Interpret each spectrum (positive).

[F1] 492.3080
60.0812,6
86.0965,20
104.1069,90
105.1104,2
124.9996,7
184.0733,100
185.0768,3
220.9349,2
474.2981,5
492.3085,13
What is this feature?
Fragments are those of a lysophosphatidylcholine. Mass fits LPC 16:2, C24H46NO7P, as [M+H]+. Retention time: 331 s.
Fragment ions: m/z 60.0812 C3H10N+; m/z 86.0965 C5H12N+; m/z 104.1069 C5H14NO+; m/z 124.9996 C2H6O4P+; m/z 184.0733 C5H15NO4P+; m/z 474.2981 C24H45NO6P+ (loss of H2O); m/z 492.3085 precursor

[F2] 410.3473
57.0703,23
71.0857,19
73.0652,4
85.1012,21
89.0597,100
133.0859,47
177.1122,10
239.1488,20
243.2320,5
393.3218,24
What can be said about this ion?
Likely formula C21H44O6 ([M+NH4]+, ion C21H48NO6+). Retention time: 406 s.
Fragment ions: m/z 57.0703 C4H9+; m/z 71.0857 C5H11+; m/z 73.0652 C4H9O+; m/z 85.1012 C6H13+; m/z 239.1488 C10H23O6+; m/z 393.3218 C21H45O6+ (loss of NH3)
Ranked candidates for C21H44O6 [M+NH4]+: 2-[2-[2-[2-(2-undecoxyethoxy)ethoxy]ethoxy]ethoxy]ethanol, CCCCCCCCCCCOCCOCCOCCOCCOCCO, p=0.56; CC(C)CCCCCCCCOCCOCCOCCOCCOCCO, p=0.06; CCCCCCCC(C)CCOCCOCCOCCOCCOCCO, p=0.05; CCC(C)CCCCCCCOCCOCCOCCOCCOCCO, p=0.05; none of these, p=0.28

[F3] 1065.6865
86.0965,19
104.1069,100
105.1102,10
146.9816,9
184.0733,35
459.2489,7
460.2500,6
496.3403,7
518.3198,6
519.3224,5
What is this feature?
Lipid LPC 18:1 (C26H52NO7P, [2M+Na]+); chains and positions are not fixed. This ion alone may not settle the call. Retention time: 377 s.
Fragment ions: m/z 86.0965 C5H12N+; m/z 104.1069 C5H14NO+; m/z 146.9816 C2H5NaO4P+

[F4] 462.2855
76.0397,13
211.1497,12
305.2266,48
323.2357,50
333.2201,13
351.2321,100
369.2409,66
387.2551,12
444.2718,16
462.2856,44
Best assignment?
Likely formula C26H39NO6 ([M+H]+, ion C26H40NO6+). Likely class: Steroids and steroid derivatives. Retention time: 235 s.
Fragment ions: m/z 76.0397 C2H6NO2+; m/z 305.2266 C23H29+; m/z 323.2357 C23H31O+; m/z 333.2201 C24H29O+; m/z 351.2321 C24H31O2+; m/z 369.2409 C24H33O3+ (loss of C2H7NO3); m/z 462.2856 precursor
Ranked candidates for C26H39NO6 [M+H]+: CC(CCC(=O)NCC(=O)O)C1CCC2C3C(=O)CC4CC(O)CCC4(C)C3CC(=O)C12C (in silico), p=0.19; none of these, p=0.81

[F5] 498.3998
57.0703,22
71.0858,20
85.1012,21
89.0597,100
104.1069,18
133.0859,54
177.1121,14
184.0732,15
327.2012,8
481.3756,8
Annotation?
Likely formula C25H52O8 ([M+NH4]+, ion C25H56NO8+). Likely class: Organooxygen compounds. Retention time: 404 s.
Fragment ions: m/z 57.0703 C4H9+; m/z 71.0858 C5H11+; m/z 85.1012 C6H13+; m/z 89.0597 C4H9O2+; m/z 133.0859 C6H13O3+; m/z 177.1121 C8H17O4+; m/z 184.0732 C9H12O4+•; m/z 327.2012 C14H31O8+; m/z 481.3756 C25H53O8+ (loss of NH3)
Ranked candidates for C25H52O8 [M+NH4]+: CCCCCCCCCCCOCCOCCOCCOCCOCCOCCOCCO, p=0.55; none of these, p=0.45

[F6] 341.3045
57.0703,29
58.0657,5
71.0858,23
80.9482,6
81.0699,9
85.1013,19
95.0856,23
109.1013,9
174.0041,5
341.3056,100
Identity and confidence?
The ion is C21H41O3+. Likely class: Glycerolipids. Retention time: 411 s.
Fragment ions: m/z 57.0703 C4H9+; m/z 71.0858 C5H11+; m/z 81.0699 C6H9+; m/z 85.1013 C6H13+; m/z 95.0856 C7H11+; m/z 109.1013 C8H13+; m/z 341.3056 precursor

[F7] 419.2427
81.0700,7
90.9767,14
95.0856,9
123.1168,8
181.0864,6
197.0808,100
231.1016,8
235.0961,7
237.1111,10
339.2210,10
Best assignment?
The ion is C24H35O6+. Likely class: Prenol lipids. Retention time: 401 s.
Fragment ions: m/z 81.0700 C6H9+; m/z 95.0856 C7H11+; m/z 123.1168 C9H15+; m/z 181.0864 C10H13O3+; m/z 197.0808 C10H13O4+; m/z 231.1016 C14H15O3+; m/z 235.0961 C13H15O4+; m/z 237.1111 C13H17O4+

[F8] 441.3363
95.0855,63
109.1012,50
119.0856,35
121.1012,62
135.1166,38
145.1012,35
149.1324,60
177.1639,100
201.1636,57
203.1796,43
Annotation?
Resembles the [M+H-2H2O]+ spectrum of Obeticholic acid (CCC1C(O)C2C3CCC(C(C)CCC(=O)O)C3(C)CCC2C2(C)CCC(O)CC12, m/z 385.3101); the precursor differs by +C3H4O. Ion formula C29H45O3+. The scaffold is a hypothesis. Retention time: 397 s.
Fragment ions: m/z 95.0855 C7H11+; m/z 109.1012 C8H13+; m/z 119.0856 C9H11+; m/z 121.1012 C9H13+; m/z 135.1166 C10H15+; m/z 145.1012 C11H13+; m/z 149.1324 C11H17+; m/z 177.1639 C13H21+; m/z 201.1636 C15H21+; m/z 203.1796 C15H23+

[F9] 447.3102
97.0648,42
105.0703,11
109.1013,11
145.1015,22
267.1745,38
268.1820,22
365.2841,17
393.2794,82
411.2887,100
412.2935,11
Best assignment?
The ion is C27H43O5+. Likely class: Steroids and steroid derivatives. Retention time: 322 s.
Fragment ions: m/z 97.0648 C6H9O+; m/z 105.0703 C8H9+; m/z 109.1013 C8H13+; m/z 145.1015 C11H13+; m/z 268.1820 C19H24O+•; m/z 365.2841 C26H37O+ (loss of CH6O4); m/z 393.2794 C27H37O2+ (loss of 3 H2O); m/z 411.2887 C27H39O3+ (loss of 2 H2O)

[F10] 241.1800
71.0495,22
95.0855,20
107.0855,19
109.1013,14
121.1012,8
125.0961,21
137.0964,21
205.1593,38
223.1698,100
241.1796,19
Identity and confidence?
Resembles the [M+H]+ spectrum of gamma-Decalactone (CCCCCCC1CCC(=O)O1, m/z 171.1380); the precursor differs by +C4H6O. So [M+H]+ of C14H24O3. Treat the relationship as a lead only. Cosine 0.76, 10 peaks. Retention time: 229 s.
Fragment ions: m/z 71.0495 C4H7O+; m/z 95.0855 C7H11+; m/z 107.0855 C8H11+; m/z 109.1013 C8H13+; m/z 125.0961 C8H13O+; m/z 137.0964 C9H13O+; m/z 205.1593 C14H21O+ (loss of 2 H2O); m/z 223.1698 C14H23O2+ (loss of H2O); m/z 241.1796 precursor

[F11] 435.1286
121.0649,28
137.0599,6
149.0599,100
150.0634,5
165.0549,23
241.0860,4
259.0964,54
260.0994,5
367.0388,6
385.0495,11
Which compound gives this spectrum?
The ion is C21H23O10+. Retention time: 219 s.
Fragment ions: m/z 121.0649 C8H9O+; m/z 137.0599 C8H9O2+; m/z 149.0599 C9H9O2+; m/z 165.0549 C9H9O3+; m/z 241.0860 C15H13O3+; m/z 259.0964 C15H15O4+

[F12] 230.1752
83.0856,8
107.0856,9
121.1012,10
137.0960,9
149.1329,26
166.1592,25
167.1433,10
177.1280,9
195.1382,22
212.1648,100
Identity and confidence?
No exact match. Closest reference: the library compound, CCCC(C)CC(CN)CC(=O)O ([M+H]+ 188.1645), shifted by +42.0106 (+C2H2O). Ion C12H24NO3+, neutral C12H23NO3. The link is tentative. Retention time: 237 s.
Fragment ions: m/z 83.0856 C6H11+; m/z 107.0856 C8H11+; m/z 137.0960 C9H13O+ (loss of C3H11NO2); m/z 167.1433 C11H19O+ (loss of CH5NO2); m/z 177.1280 C12H17O+ (loss of 2 H2O + NH3); m/z 195.1382 C12H19O2+ (loss of H2O + NH3); m/z 212.1648 C12H22NO2+ (loss of H2O)

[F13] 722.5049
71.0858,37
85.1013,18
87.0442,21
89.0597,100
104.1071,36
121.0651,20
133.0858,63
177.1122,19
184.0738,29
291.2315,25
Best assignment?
The ion is C37H72NO12+. Likely class: Phenol ethers. Retention time: 412 s.
Fragment ions: m/z 71.0858 C5H11+; m/z 85.1013 C6H13+; m/z 87.0442 C4H7O2+; m/z 89.0597 C4H9O2+; m/z 121.0651 C8H9O+; m/z 133.0858 C6H13O3+; m/z 177.1122 C8H17O4+; m/z 184.0738 C9H12O4+•; m/z 291.2315 C19H31O2+

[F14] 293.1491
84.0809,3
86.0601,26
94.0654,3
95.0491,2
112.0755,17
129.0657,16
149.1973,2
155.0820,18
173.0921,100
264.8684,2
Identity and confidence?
Level 4: C15H20N2O4 | [M+H]+. Retention time: 209 s.
Fragment ions: m/z 86.0601 C4H8NO+; m/z 112.0755 C6H10NO+; m/z 129.0657 C5H9N2O2+; m/z 155.0820 C7H11N2O2+; m/z 173.0921 C7H13N2O3+

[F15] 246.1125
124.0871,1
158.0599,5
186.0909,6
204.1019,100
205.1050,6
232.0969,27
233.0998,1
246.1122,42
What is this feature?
The ion is C14H16NO3+. Likely class: Quinolines and derivatives. Retention time: 296 s.
Fragment ions: m/z 158.0599 C10H8NO+ (loss of C4H8O2); m/z 186.0909 C12H12NO+ (loss of C2H4O2); m/z 204.1019 C12H14NO2+ (loss of C2H2O); m/z 232.0969 C13H14NO3+ (loss of CH2); m/z 246.1122 precursor

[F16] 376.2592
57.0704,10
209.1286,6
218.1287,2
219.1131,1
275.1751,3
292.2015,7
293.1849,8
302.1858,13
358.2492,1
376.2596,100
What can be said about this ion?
The ion is C21H34N3O3+. Likely class: Benzene and substituted derivatives. Retention time: 321 s.
Fragment ions: m/z 57.0704 C4H9+; m/z 209.1286 C11H17N2O2+; m/z 218.1287 C12H16N3O+; m/z 219.1131 C12H15N2O2+; m/z 275.1751 C16H23N2O2+; m/z 292.2015 C16H26N3O2+ (loss of C5H8O); m/z 293.1849 C16H25N2O3+ (loss of C5H9N); m/z 302.1858 C17H24N3O2+ (loss of C4H10O); m/z 358.2492 C21H32N3O2+ (loss of H2O); m/z 376.2596 precursor

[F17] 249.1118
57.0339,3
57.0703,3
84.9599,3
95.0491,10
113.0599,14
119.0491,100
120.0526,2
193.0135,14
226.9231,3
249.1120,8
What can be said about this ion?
The ion is C14H17O4+. Retention time: 324 s.
Fragment ions: m/z 95.0491 C6H7O+; m/z 113.0599 C6H9O2+; m/z 119.0491 C8H7O+; m/z 249.1120 precursor

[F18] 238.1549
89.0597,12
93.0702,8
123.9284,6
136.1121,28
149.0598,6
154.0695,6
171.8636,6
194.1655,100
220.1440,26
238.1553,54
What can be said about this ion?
Likely formula C12H19N3O2 ([M+H]+, ion C12H20N3O2+). Retention time: 205 s.
Fragment ions: m/z 93.0702 C7H9+; m/z 136.1121 C9H14N+; m/z 149.0598 C9H9O2+ (loss of C3H11N3); m/z 194.1655 C11H20N3+ (loss of CO2); m/z 220.1440 C12H18N3O+ (loss of H2O); m/z 238.1553 precursor

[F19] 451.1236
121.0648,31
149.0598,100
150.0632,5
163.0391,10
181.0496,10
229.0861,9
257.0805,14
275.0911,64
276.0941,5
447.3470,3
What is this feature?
Likely formula C21H22O11 ([M+H]+, ion C21H23O11+). Likely class: Stilbenes. Retention time: 209 s.
Fragment ions: m/z 121.0648 C8H9O+; m/z 149.0598 C9H9O2+; m/z 163.0391 C9H7O3+; m/z 181.0496 C9H9O4+; m/z 229.0861 C14H13O3+; m/z 257.0805 C15H13O4+; m/z 275.0911 C15H15O5+

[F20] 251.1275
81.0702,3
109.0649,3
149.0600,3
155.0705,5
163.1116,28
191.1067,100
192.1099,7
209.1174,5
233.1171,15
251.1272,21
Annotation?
The ion is C14H19O4+. Retention time: 274 s.
Fragment ions: m/z 155.0705 C8H11O3+ (loss of C6H8O); m/z 163.1116 C11H15O+ (loss of C3H4O3); m/z 191.1067 C12H15O2+ (loss of C2H4O2); m/z 209.1174 C12H17O3+ (loss of C2H2O); m/z 233.1171 C14H17O3+ (loss of H2O); m/z 251.1272 precursor

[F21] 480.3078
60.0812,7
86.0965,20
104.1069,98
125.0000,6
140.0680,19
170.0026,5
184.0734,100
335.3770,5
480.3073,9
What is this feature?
Level 3: LPC 15:1 | C23H46NO7P | [M+H]+. Retention time: 344 s.
Fragment ions: m/z 60.0812 C3H10N+; m/z 86.0965 C5H12N+; m/z 104.1069 C5H14NO+; m/z 125.0000 C2H6O4P+; m/z 184.0734 C5H15NO4P+; m/z 480.3073 precursor

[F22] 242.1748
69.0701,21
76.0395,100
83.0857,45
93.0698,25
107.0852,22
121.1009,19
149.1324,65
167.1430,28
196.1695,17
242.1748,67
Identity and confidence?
The ion is C13H24NO3+. Likely class: Carboxylic acids and derivatives. Retention time: 297 s.
Fragment ions: m/z 69.0701 C5H9+; m/z 76.0395 C2H6NO2+; m/z 83.0857 C6H11+; m/z 93.0698 C7H9+; m/z 107.0852 C8H11+; m/z 121.1009 C9H13+; m/z 149.1324 C11H17+ (loss of C2H7NO3); m/z 167.1430 C11H19O+ (loss of C2H5NO2); m/z 196.1695 C12H22NO+ (loss of CH2O2); m/z 242.1748 precursor

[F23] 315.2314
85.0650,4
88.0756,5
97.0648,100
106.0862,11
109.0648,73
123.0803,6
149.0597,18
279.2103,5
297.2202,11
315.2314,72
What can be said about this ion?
[M+H]+ of progesterone (C21H30O2); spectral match. CC(=O)C1CCC2C3CCC4=CC(=O)CCC4(C)C3CCC12C The isomer CC(=O)C1CCC2C3CC=C4CC(=O)CCC4(C)C3CCC12C fits about as well. Compound class: Steroids and steroid derivatives. Retention time: 356 s.
Fragment ions: m/z 85.0650 C5H9O+; m/z 97.0648 C6H9O+; m/z 109.0648 C7H9O+; m/z 123.0803 C8H11O+; m/z 279.2103 C21H27+ (loss of 2 H2O); m/z 297.2202 C21H29O+ (loss of H2O); m/z 315.2314 precursor

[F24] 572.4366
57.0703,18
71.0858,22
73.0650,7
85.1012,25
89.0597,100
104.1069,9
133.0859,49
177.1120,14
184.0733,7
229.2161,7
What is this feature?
The ion is C28H62NO10+. Likely class: Organooxygen compounds. Retention time: 381 s.
Fragment ions: m/z 57.0703 C4H9+; m/z 71.0858 C5H11+; m/z 73.0650 C4H9O+; m/z 85.1012 C6H13+; m/z 89.0597 C4H9O2+; m/z 133.0859 C6H13O3+; m/z 177.1120 C8H17O4+; m/z 229.2161 C14H29O2+

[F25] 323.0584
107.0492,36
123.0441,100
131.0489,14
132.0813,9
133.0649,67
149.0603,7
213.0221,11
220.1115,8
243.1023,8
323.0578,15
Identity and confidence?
Likely formula C15H14O6S ([M+H]+, ion C15H15O6S+). Retention time: 205 s.
Fragment ions: m/z 107.0492 C7H7O+; m/z 123.0441 C7H7O2+; m/z 131.0489 C9H7O+; m/z 133.0649 C9H9O+; m/z 149.0603 C9H9O2+; m/z 213.0221 C9H9O4S+; m/z 243.1023 C15H15O3+ (loss of SO3); m/z 323.0578 precursor
Ranked candidates for C15H14O6S [M+H]+: O=S(=O)(O)Oc1ccc(C2COc3cc(O)ccc3C2)cc1, p=0.31; none of these, p=0.69

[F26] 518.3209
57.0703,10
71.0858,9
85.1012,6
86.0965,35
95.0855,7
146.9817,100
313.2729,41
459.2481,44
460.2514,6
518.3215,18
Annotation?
The ion is C24H50NNaO7P+. Retention time: 369 s.
Fragment ions: m/z 57.0703 C4H9+; m/z 71.0858 C5H11+; m/z 85.1012 C6H13+; m/z 86.0965 C5H12N+; m/z 95.0855 C7H11+; m/z 146.9817 C2H5NaO4P+; m/z 313.2729 C19H37O3+; m/z 459.2481 C21H41NaO7P+ (loss of C3H9N); m/z 518.3215 precursor

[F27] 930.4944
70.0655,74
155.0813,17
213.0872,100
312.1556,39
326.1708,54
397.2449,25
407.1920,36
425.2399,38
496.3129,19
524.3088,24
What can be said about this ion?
Likely formula C44H67N9O13 ([M+H]+, ion C44H68N9O13+). Retention time: 213 s.
Fragment ions: m/z 70.0655 C4H8N+; m/z 155.0813 C7H11N2O2+; m/z 213.0872 C9H13N2O4+; m/z 326.1708 C15H24N3O5+

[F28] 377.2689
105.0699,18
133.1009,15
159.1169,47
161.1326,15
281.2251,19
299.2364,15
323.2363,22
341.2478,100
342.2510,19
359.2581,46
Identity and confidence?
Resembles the [M+H]+ spectrum of Digitoxigenin (CC12CCC(O)CC1CCC1C2CCC2(C)C(C3=CC(=O)OC3)CCC12O, m/z 375.2530); the precursor differs by +H2. Formula C23H36O4, [M+H]+. The scaffold is a hypothesis. Retention time: 256 s.
Fragment ions: m/z 105.0699 C8H9+; m/z 133.1009 C10H13+; m/z 159.1169 C12H15+; m/z 161.1326 C12H17+; m/z 281.2251 C21H29+ (loss of C2H8O4); m/z 323.2363 C23H31O+ (loss of 3 H2O); m/z 341.2478 C23H33O2+ (loss of 2 H2O); m/z 359.2581 C23H35O3+ (loss of H2O)

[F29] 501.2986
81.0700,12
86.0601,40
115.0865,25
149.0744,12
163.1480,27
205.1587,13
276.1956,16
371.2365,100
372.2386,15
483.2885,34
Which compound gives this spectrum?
Ion formula probably C25H45N2O6S+. Retention time: 333 s.
Fragment ions: m/z 81.0700 C6H9+; m/z 86.0601 C4H8NO+; m/z 115.0865 C5H11N2O+; m/z 149.0744 C5H13N2OS+; m/z 163.1480 C12H19+; m/z 205.1587 C14H21O+; m/z 276.1956 C17H26NO2+; m/z 371.2365 C19H35N2O3S+; m/z 483.2885 C25H43N2O5S+ (loss of H2O)
Ranked candidates for C25H44N2O6S [M+H]+: CCCCCC=CCC=CCC(O)CC(=O)SCCNC(=O)CCNC(=O)C(O)C(C)(C)CO (in silico), p=0.11; none of these, p=0.89

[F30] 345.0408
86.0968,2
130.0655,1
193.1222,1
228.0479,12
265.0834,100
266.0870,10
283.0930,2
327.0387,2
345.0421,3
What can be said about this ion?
Likely formula C15H14O6S ([M+Na]+, ion C15H14NaO6S+). This ion alone may not settle the call. Retention time: 207 s.
Fragment ions: m/z 265.0834 C15H14NaO3+ (loss of SO3); m/z 345.0421 precursor
